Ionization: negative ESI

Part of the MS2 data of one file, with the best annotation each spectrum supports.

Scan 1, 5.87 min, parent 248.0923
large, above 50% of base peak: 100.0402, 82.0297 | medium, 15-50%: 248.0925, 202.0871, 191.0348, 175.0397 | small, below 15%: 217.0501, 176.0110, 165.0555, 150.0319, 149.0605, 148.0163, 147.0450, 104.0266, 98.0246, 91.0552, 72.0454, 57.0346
Composition C13H14NO4-; not identified further. (p = 1.00).
Peak assignments: 248.0925 C13H14NO4- (precursor); 217.0501 C12H9O4- loss of CH5N; 202.0871 C12H12NO2- loss of CH2O2; 191.0348 C10H7O4- loss of C3H7N; 175.0397 C10H7O3- loss of C3H7NO; 165.0555 C9H9O3- loss of C4H5NO; 149.0605 C9H9O2- loss of C4H5NO2; 147.0450 C9H7O2-; 100.0402 C4H6NO2-; 98.0246 C4H4NO2-; 91.0552 C7H7-; 82.0297 C4H4NO-; 72.0454 C3H6NO-

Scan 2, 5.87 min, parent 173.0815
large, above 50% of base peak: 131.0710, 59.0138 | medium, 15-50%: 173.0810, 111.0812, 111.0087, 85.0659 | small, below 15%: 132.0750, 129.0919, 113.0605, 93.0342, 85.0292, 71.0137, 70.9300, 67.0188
Composition C8H13O4-; not identified further. (p = 1.00).
Peak assignments: 173.0810 C8H13O4- (precursor); 131.0710 C6H11O3- loss of C2H2O; 129.0919 C7H13O2- loss of CO2; 113.0605 C6H9O2- loss of C2H4O2; 111.0812 C7H11O- loss of CH2O3; 111.0087 C5H3O3- loss of C3H10O; 93.0342 C6H5O- loss of C2H8O3; 85.0659 C5H9O- loss of C3H4O3; 85.0292 C4H5O2- loss of C4H8O2; 67.0188 C4H3O-; 59.0138 C2H3O2-

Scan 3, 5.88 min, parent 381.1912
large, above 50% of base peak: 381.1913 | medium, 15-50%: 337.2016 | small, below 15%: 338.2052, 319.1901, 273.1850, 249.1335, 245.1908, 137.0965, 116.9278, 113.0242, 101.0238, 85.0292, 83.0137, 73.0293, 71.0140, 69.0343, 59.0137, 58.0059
Likely formula C20H30O7 ([M-H]-, ion C20H29O7-). (p = 0.98).
Peak assignments: 381.1913 C20H29O7- (precursor); 337.2016 C19H29O5- loss of CO2; 249.1335 C11H21O6-; 245.1908 C17H25O-; 137.0965 C9H13O-; 101.0238 C4H5O3-; 85.0292 C4H5O2-; 73.0293 C3H5O2-; 71.0140 C3H3O2-; 69.0343 C4H5O-; 59.0137 C2H3O2-

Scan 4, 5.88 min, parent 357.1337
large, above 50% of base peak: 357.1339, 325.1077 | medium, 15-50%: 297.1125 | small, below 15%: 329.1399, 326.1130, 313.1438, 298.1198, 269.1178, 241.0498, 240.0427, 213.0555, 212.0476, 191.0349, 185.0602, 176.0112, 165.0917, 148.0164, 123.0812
Composition C20H21O6-; not identified further. (p = 1.00).
Peak assignments: 357.1339 C20H21O6- (precursor); 325.1077 C19H17O5- loss of CH4O; 313.1438 C19H21O4- loss of CO2; 298.1198 C18H18O4-•; 297.1125 C18H17O4- loss of C2H4O2; 269.1178 C17H17O3- loss of C3H4O3; 241.0498 C14H9O4-; 213.0555 C13H9O3-; 212.0476 C13H8O3-•; 191.0349 C10H7O4-; 185.0602 C12H9O2-; 165.0917 C10H13O2-; 123.0812 C8H11O-

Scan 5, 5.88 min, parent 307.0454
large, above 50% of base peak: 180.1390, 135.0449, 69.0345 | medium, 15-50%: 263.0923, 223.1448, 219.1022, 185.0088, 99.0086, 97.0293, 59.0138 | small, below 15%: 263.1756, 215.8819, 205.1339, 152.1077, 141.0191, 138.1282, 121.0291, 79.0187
Composition C14H11O8-; not identified further. (p = 0.95).
Peak assignments: 185.0088 C7H5O6-; 141.0191 C6H5O4-; 135.0449 C8H7O2-; 121.0291 C7H5O2-; 99.0086 C4H3O3-; 97.0293 C5H5O2-; 79.0187 C5H3O-; 69.0345 C4H5O-; 59.0138 C2H3O2-

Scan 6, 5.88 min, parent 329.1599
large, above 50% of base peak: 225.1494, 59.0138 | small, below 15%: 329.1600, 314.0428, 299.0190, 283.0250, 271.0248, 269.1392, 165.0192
Likely formula C16H26O7 ([M-H]-, ion C16H25O7-). (p = 0.95).
Peak assignments: 329.1600 C16H25O7- (precursor); 269.1392 C14H21O5- loss of C2H4O2; 225.1494 C13H21O3-; 165.0192 C8H5O4-; 59.0138 C2H3O2-

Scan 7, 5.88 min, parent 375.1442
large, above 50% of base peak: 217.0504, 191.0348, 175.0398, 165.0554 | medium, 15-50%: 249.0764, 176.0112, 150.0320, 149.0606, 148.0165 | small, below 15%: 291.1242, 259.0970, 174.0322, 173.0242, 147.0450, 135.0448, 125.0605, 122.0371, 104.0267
Likely formula C20H24O7 ([M-H]-, ion C20H23O7-). (p = 0.99).
Peak assignments: 291.1242 C16H19O5- loss of C4H4O2; 259.0970 C15H15O4-; 249.0764 C13H13O5-; 217.0504 C12H9O4-; 191.0348 C10H7O4-; 175.0398 C10H7O3-; 165.0554 C9H9O3-; 150.0320 C8H6O3-•; 149.0606 C9H9O2-; 147.0450 C9H7O2-; 135.0448 C8H7O2-; 125.0605 C7H9O2-; 122.0371 C7H6O2-•

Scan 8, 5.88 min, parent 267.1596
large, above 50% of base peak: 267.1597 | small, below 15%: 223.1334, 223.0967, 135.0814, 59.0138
Likely formula C15H24O4 ([M-H]-, ion C15H23O4-). (p = 0.92).
Peak assignments: 267.1597 C15H23O4- (precursor); 223.1334 C13H19O3- loss of C2H4O; 223.0967 C12H15O4- loss of C3H8; 135.0814 C9H11O-; 59.0138 C2H3O2-

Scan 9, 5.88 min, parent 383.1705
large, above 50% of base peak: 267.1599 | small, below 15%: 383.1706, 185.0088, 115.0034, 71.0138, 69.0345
Likely formula C19H28O8 ([M-H]-, ion C19H27O8-). (p = 0.93).
Structure candidates for C19H28O8 [M-H]-, most likely first: CC1CCC2C(C)C(OC(=O)COCC(=O)O)OC3OC4(C)CCC1C32O4: 0.09; Artesunate, CC1CCC2C(C)C(OC(=O)CCC(=O)O)OC3OC4(C)CCC1C32OO4: 0.06; not listed: 0.85
Peak assignments: 383.1706 C19H27O8- (precursor); 267.1599 C15H23O4-; 185.0088 C7H5O6-; 115.0034 C4H3O4-; 71.0138 C3H3O2-; 69.0345 C4H5O-

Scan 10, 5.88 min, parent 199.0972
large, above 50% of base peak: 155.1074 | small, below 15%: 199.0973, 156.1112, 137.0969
Likely formula C10H16O4 ([M-H]-, ion C10H15O4-). (p = 1.00).
Structure candidates for C10H16O4 [M-H]-, most likely first: 2,7-dimethyloct-4-enedioic acid, CC(CC=CCC(C)C(=O)O)C(=O)O: 0.11; 2,6R-Dimethyl-2E-octen-1,8-dioic acid, CC(=CCCC(C)CC(=O)O)C(=O)O: 0.07; not listed: 0.82
Peak assignments: 199.0973 C10H15O4- (precursor); 155.1074 C9H15O2- loss of CO2; 137.0969 C9H13O- loss of CH2O3

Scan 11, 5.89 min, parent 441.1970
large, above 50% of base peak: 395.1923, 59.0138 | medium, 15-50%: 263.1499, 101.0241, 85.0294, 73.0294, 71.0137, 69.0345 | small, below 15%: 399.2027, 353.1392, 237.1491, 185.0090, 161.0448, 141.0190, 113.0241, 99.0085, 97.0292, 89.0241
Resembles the [M+HCOO]- spectrum of 2-octoxy-6-[[(2S,3R,4S,5R)-3,4,5-trihydroxyoxan-2-yl]oxymethyl]oxane-3,4,5-triol (CCCCCCCCOC1OC(COC2OCC(O)C(O)C2O)C(O)C(O)C1O, m/z 469.2291); the precursor differs by -C2H4. (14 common, 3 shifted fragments) Likely C17H32O10, observed as [M+HCOO]-. The scaffold is a hypothesis.
Peak assignments: 395.1923 C17H31O10- loss of CH2O2; 263.1499 C12H23O6-; 161.0448 C6H9O5-; 113.0241 C5H5O3-; 101.0241 C4H5O3-; 99.0085 C4H3O3-; 97.0292 C5H5O2-; 89.0241 C3H5O3-; 85.0294 C4H5O2-; 73.0294 C3H5O2-; 71.0137 C3H3O2-; 69.0345 C4H5O-; 59.0138 C2H3O2-

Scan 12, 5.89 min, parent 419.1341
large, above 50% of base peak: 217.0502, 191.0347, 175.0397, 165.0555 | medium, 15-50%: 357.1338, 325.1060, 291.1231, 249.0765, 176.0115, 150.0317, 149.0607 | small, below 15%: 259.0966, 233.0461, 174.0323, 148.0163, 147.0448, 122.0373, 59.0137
Likely formula C21H24O9 ([M-H]-, ion C21H23O9-). (p = 0.70).
Peak assignments: 357.1338 C20H21O6- loss of CH2O3; 291.1231 C16H19O5-; 259.0966 C15H15O4-; 249.0765 C13H13O5-; 233.0461 C12H9O5-; 217.0502 C12H9O4-; 191.0347 C10H7O4-; 175.0397 C10H7O3-; 165.0555 C9H9O3-; 150.0317 C8H6O3-•; 149.0607 C9H9O2-; 147.0448 C9H7O2-; 59.0137 C2H3O2-

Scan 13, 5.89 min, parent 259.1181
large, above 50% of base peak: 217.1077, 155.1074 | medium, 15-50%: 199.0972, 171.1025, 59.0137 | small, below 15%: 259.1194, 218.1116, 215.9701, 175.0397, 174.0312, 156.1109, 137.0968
Composition C12H19O6-; not identified further. (p = 1.00).
Peak assignments: 259.1194 C12H19O6- (precursor); 217.1077 C10H17O5- loss of C2H2O; 199.0972 C10H15O4- loss of C2H4O2; 175.0397 C10H7O3- loss of C2H12O3; 171.1025 C9H15O3- loss of C3H4O3; 155.1074 C9H15O2-; 137.0968 C9H13O-; 59.0137 C2H3O2-

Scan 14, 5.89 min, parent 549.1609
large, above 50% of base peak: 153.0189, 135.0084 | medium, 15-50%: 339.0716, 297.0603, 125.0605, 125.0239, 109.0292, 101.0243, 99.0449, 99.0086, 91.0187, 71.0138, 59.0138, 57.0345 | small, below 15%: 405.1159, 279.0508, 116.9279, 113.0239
Composition C26H29O13-; not identified further. (p = 0.99).
Peak assignments: 339.0716 C15H15O9-; 297.0603 C13H13O8-; 279.0508 C13H11O7-; 153.0189 C7H5O4-; 125.0605 C7H9O2-; 125.0239 C6H5O3-; 113.0239 C5H5O3-; 109.0292 C6H5O2-; 101.0243 C4H5O3-; 99.0449 C5H7O2-; 99.0086 C4H3O3-; 71.0138 C3H3O2-; 59.0138 C2H3O2-; 57.0345 C3H5O-

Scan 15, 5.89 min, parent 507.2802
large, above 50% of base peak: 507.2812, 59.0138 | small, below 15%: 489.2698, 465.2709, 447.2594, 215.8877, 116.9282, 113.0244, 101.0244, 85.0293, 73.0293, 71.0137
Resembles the [M+CH3COO]- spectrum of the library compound (CC(O)C=CC1C(C)C(OC2OC(CO)C(O)C(O)C2O)C(O)CC1(C)C, m/z 449.2392); the precursor differs by +C3H6O. 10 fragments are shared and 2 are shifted. Likely C22H40O9, observed as [M+CH3COO]-. Treat the relationship as a lead only.
Peak assignments: 507.2812 C24H43O11- (precursor); 447.2594 C22H39O9- loss of C2H4O2; 113.0244 C5H5O3-; 101.0244 C4H5O3-; 85.0293 C4H5O2-; 73.0293 C3H5O2-; 71.0137 C3H3O2-; 59.0138 C2H3O2-

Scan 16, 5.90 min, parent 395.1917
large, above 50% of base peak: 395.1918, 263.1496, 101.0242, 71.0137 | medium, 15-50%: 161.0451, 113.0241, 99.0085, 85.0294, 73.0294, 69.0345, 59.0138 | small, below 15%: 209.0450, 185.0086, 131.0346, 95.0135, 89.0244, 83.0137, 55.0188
Composition C17H31O10-; not identified further. Likely class: Fatty Acyls. (p = 1.00) Possibly an in-source product of 11.
Peak assignments: 395.1918 C17H31O10- (precursor); 263.1496 C12H23O6-; 209.0450 C10H9O5-; 185.0086 C7H5O6-; 161.0451 C6H9O5-; 131.0346 C5H7O4-; 113.0241 C5H5O3-; 101.0242 C4H5O3-; 99.0085 C4H3O3-; 95.0135 C5H3O2-; 89.0244 C3H5O3-; 85.0294 C4H5O2-; 83.0137 C4H3O2-; 73.0294 C3H5O2-; 71.0137 C3H3O2-; 69.0345 C4H5O-; 59.0138 C2H3O2-; 55.0188 C3H3O-

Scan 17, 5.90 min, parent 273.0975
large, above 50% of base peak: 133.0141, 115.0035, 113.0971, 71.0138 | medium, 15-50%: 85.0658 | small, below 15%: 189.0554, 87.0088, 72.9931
Likely formula C12H18O7 ([M-H]-, ion C12H17O7-). (p = 0.94).
Peak assignments: 133.0141 C4H5O5-; 115.0035 C4H3O4-; 113.0971 C7H13O-; 87.0088 C3H3O3-; 85.0658 C5H9O-; 72.9931 C2HO3-; 71.0138 C3H3O2-

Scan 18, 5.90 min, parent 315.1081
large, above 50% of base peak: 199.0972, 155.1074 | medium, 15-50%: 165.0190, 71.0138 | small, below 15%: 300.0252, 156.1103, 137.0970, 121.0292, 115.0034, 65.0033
Likely formula C14H20O8 ([M-H]-, ion C14H19O8-). (p = 0.97).
Peak assignments: 199.0972 C10H15O4-; 165.0190 C8H5O4-; 155.1074 C9H15O2-; 137.0970 C9H13O-; 121.0292 C7H5O2-; 115.0034 C4H3O4-; 71.0138 C3H3O2-

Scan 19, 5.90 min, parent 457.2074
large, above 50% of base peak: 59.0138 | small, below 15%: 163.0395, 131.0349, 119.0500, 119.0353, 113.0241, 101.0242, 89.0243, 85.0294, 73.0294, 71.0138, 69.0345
Composition C22H33O10-; not identified further. (p = 0.99).
Structure candidates for C21H32O8 [M+HCOO]-, most likely first: CC(=O)OCC1OC(OC(C)C=CC2C(C)=CC(=O)CC2(C)C)C(O)C(O)C1O: 0.43; CC(=O)OC1C(OC(C)C=CC2C(C)=CC(=O)CC2(C)C)OC(CO)C(O)C1O (in silico): 0.03; not listed: 0.54
Peak assignments: 119.0500 C8H7O-; 113.0241 C5H5O3-; 101.0242 C4H5O3-; 89.0243 C3H5O3-; 85.0294 C4H5O2-; 73.0294 C3H5O2-; 71.0138 C3H3O2-; 69.0345 C4H5O-; 59.0138 C2H3O2-

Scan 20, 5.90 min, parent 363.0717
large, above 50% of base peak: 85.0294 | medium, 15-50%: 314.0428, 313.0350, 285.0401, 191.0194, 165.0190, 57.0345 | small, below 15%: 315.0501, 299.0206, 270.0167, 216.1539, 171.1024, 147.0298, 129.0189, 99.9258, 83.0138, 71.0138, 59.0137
Best ion formula, uncertain: C17H15O9-. (p = 0.83).
Peak assignments: 315.0501 C16H11O7- loss of CH4O2; 314.0428 C16H10O7-•; 313.0350 C16H9O7- loss of CH6O2; 285.0401 C15H9O6- loss of C2H6O3; 191.0194 C6H7O7-; 165.0190 C8H5O4-; 147.0298 C5H7O5-; 129.0189 C5H5O4-; 85.0294 C4H5O2-; 83.0138 C4H3O2-; 71.0138 C3H3O2-; 59.0137 C2H3O2-; 57.0345 C3H5O-

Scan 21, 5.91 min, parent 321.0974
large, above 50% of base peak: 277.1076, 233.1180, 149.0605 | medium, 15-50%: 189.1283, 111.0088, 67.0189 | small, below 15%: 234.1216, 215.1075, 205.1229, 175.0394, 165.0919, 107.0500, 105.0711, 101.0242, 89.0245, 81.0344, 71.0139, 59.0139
Likely formula C16H18O7 ([M-H]-, ion C16H17O7-). (p = 0.99).
Peak assignments: 277.1076 C15H17O5- loss of CO2; 233.1180 C14H17O3- loss of C2O4; 215.1075 C14H15O2-; 205.1229 C13H17O2-; 189.1283 C13H17O-; 175.0394 C10H7O3-; 165.0919 C10H13O2-; 149.0605 C9H9O2-; 111.0088 C5H3O3-; 107.0500 C7H7O-; 105.0711 C8H9-; 101.0242 C4H5O3-; 89.0245 C3H5O3-; 81.0344 C5H5O-; 71.0139 C3H3O2-; 67.0189 C4H3O-; 59.0139 C2H3O2-

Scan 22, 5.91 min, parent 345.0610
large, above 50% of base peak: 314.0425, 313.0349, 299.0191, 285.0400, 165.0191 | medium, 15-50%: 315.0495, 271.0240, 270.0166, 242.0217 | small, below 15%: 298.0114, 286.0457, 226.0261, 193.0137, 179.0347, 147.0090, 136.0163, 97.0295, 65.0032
Composition C17H13O8-; not identified further. (p = 1.00).
Peak assignments: 315.0495 C16H11O7- loss of CH2O; 314.0425 C16H10O7-•; 313.0349 C16H9O7- loss of CH4O; 285.0400 C15H9O6- loss of C2H4O2; 193.0137 C9H5O5-; 179.0347 C9H7O4-; 165.0191 C8H5O4-; 97.0295 C5H5O2-; 65.0032 C4HO-

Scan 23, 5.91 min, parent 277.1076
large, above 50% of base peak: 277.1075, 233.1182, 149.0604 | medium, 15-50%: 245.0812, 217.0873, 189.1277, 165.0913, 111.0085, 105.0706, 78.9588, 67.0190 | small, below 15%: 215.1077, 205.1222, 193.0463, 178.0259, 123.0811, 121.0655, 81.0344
Composition C15H17O5-; not identified further. (p = 1.00).
Peak assignments: 277.1075 C15H17O5- (precursor); 245.0812 C14H13O4- loss of CH4O; 233.1182 C14H17O3- loss of CO2; 217.0873 C13H13O3- loss of C2H4O2; 215.1077 C14H15O2- loss of CH2O3; 205.1222 C13H17O2- loss of C2O3; 189.1277 C13H17O- loss of C2O4; 165.0913 C10H13O2-; 149.0604 C9H9O2-; 123.0811 C8H11O-; 121.0655 C8H9O-; 111.0085 C5H3O3-; 105.0706 C8H9-; 81.0344 C5H5O-; 67.0190 C4H3O-

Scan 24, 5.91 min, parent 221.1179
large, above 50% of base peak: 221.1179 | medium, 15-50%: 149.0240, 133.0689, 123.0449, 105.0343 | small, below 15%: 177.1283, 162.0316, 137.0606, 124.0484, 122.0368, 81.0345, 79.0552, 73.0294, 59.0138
Composition C13H17O3-; not identified further. Likely class: Organooxygen compounds. (p = 1.00).
Peak assignments: 221.1179 C13H17O3- (precursor); 177.1283 C12H17O- loss of CO2; 149.0240 C8H5O3- loss of C5H12; 137.0606 C8H9O2- loss of C5H8O; 123.0449 C7H7O2- loss of C6H10O; 105.0343 C7H5O-; 81.0345 C5H5O-; 79.0552 C6H7-; 73.0294 C3H5O2-; 59.0138 C2H3O2-

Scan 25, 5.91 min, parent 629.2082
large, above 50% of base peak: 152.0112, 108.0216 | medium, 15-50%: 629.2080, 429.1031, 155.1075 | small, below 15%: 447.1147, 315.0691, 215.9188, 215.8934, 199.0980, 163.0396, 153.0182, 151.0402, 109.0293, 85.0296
Likely formula C28H38O16 ([M-H]-, ion C28H37O16-). (p = 0.92).
Peak assignments: 629.2080 C28H37O16- (precursor); 447.1147 C18H23O13-; 429.1031 C18H21O12-; 199.0980 C10H15O4-; 155.1075 C9H15O2-; 153.0182 C7H5O4-; 152.0112 C7H4O4-•; 109.0293 C6H5O2-; 108.0216 C6H4O2-•

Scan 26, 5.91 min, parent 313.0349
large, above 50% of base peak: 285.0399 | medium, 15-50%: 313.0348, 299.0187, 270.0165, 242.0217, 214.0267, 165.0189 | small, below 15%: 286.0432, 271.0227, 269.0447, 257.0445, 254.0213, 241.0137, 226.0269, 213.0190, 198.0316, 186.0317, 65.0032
Composition C16H9O7-; not identified further. (p = 1.00) Possibly an in-source product of 20.
Peak assignments: 313.0348 C16H9O7- (precursor); 285.0399 C15H9O6- loss of CO; 269.0447 C15H9O5- loss of CO2; 257.0445 C14H9O5- loss of C2O2; 165.0189 C8H5O4-; 65.0032 C4HO-

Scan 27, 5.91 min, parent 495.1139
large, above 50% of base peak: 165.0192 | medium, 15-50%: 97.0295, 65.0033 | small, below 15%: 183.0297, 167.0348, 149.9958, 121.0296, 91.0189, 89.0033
Best ion formula, uncertain: C22H23O13-. (p = 0.87).
Peak assignments: 183.0297 C8H7O5-; 165.0192 C8H5O4-; 121.0296 C7H5O2-; 97.0295 C5H5O2-; 65.0033 C4HO-

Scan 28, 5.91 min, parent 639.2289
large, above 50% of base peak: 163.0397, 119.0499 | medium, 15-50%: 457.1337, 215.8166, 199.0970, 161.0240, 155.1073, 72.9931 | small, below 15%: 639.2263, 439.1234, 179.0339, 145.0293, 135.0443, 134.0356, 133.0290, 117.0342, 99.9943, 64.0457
Likely formula C30H40O15 ([M-H]-, ion C30H39O15-). (p = 0.95).
Peak assignments: 639.2263 C30H39O15- (precursor); 457.1337 C20H25O12-; 439.1234 C20H23O11-; 199.0970 C10H15O4-; 179.0339 C9H7O4-; 163.0397 C9H7O3-; 161.0240 C9H5O3-; 155.1073 C9H15O2-; 145.0293 C9H5O2-; 135.0443 C8H7O2-; 133.0290 C8H5O2-; 119.0499 C8H7O-; 117.0342 C8H5O-; 72.9931 C2HO3-

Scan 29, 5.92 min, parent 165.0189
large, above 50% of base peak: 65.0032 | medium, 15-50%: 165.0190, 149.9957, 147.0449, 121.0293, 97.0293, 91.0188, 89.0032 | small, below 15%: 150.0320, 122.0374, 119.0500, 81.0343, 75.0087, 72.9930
Composition C8H5O4-; not identified further. (p = 0.99).
Peak assignments: 165.0190 C8H5O4- (precursor); 121.0293 C7H5O2- loss of CO2; 72.9930 C2HO3- loss of C6H4O; 65.0032 C4HO-
